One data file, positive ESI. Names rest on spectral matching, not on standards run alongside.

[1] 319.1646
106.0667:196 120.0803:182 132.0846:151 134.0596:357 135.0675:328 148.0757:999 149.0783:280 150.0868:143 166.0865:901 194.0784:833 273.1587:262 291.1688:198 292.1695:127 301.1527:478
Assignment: Likely formula C17H22N2O4 ([M+H]+, ion C17H23N2O4+). Retention time: 165 s.
Peaks:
- 120.0803 C8H10N+ loss of C9H13NO4
- 134.0596 C8H8NO+ loss of C9H15NO3
- 135.0675 C8H9NO+•
- 148.0757 C9H10NO+ loss of C8H13NO3
- 166.0865 C9H12NO2+ loss of C8H11NO2
- 273.1587 C16H21N2O2+ loss of CH2O2
- 291.1688 C16H23N2O3+ loss of CO
- 301.1527 C17H21N2O3+ loss of H2O

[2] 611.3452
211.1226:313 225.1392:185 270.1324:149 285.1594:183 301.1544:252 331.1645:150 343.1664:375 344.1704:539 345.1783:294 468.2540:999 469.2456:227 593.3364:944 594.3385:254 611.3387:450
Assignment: Likely formula C33H46N4O7 ([M+H]+, ion C33H47N4O7+). Likely class: Tetrapyrroles and derivatives. Retention time: 167 s.
Peaks:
- 211.1226 C14H15N2+
- 270.1324 C13H20NO5+
- 285.1594 C17H21N2O2+
- 301.1544 C17H21N2O3+
- 331.1645 C18H23N2O4+
- 344.1704 C16H26NO7+
- 345.1783 C19H25N2O4+
- 468.2540 C31H34NO3+ loss of C2H13N3O4
- 611.3387 C33H47N4O7+ (precursor)

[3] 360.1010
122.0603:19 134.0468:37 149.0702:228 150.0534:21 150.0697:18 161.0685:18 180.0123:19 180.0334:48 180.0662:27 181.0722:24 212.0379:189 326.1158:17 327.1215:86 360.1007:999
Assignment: Formula C17H17N3O4S, ion [M+H]+. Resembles Omeprazole sulfide 5-carboxylic acid (COc1ccc2[nH]c(SCc3ncc(C(=O)O)c(OC)c3C)nc2c1) but not peak for peak; possibly an isomer. Retention time: 151 s.
Peaks:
- 122.0603 C7H8NO+
- 134.0468 C7H6N2O+•
- 149.0702 C8H9N2O+
- 181.0722 C9H11NO3+•
- 212.0379 C9H10NO3S+ loss of C8H8N2O
- 327.1215 C17H17N3O4+•
- 360.1007 C17H18N3O4S+ (precursor)

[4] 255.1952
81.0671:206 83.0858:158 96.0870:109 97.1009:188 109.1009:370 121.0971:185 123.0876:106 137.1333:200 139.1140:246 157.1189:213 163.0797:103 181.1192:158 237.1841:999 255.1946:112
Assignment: Composition C15H27O3+; not identified further. Retention time: 160 s.
Peaks:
- 83.0858 C6H11+ loss of C9H16O3
- 97.1009 C7H13+ loss of C8H14O3
- 109.1009 C8H13+ loss of C7H14O3
- 237.1841 C15H25O2+ loss of H2O
- 255.1946 C15H27O3+ (precursor)

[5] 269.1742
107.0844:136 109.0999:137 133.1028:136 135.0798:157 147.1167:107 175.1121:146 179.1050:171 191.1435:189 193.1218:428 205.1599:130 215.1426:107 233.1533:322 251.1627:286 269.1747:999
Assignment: Composition C15H25O4+; not identified further. Retention time: 139 s.
Peaks:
- 107.0844 C8H11+ loss of C7H14O4
- 109.0999 C8H13+ loss of C7H12O4
- 135.0798 C9H11O+ loss of C6H14O3
- 147.1167 C11H15+ loss of C4H10O4
- 175.1121 C12H15O+ loss of C3H10O3
- 193.1218 C12H17O2+ loss of C3H8O2
- 215.1426 C15H19O+ loss of 3 H2O
- 233.1533 C15H21O2+ loss of 2 H2O
- 251.1627 C15H23O3+ loss of H2O
- 269.1747 C15H25O4+ (precursor)
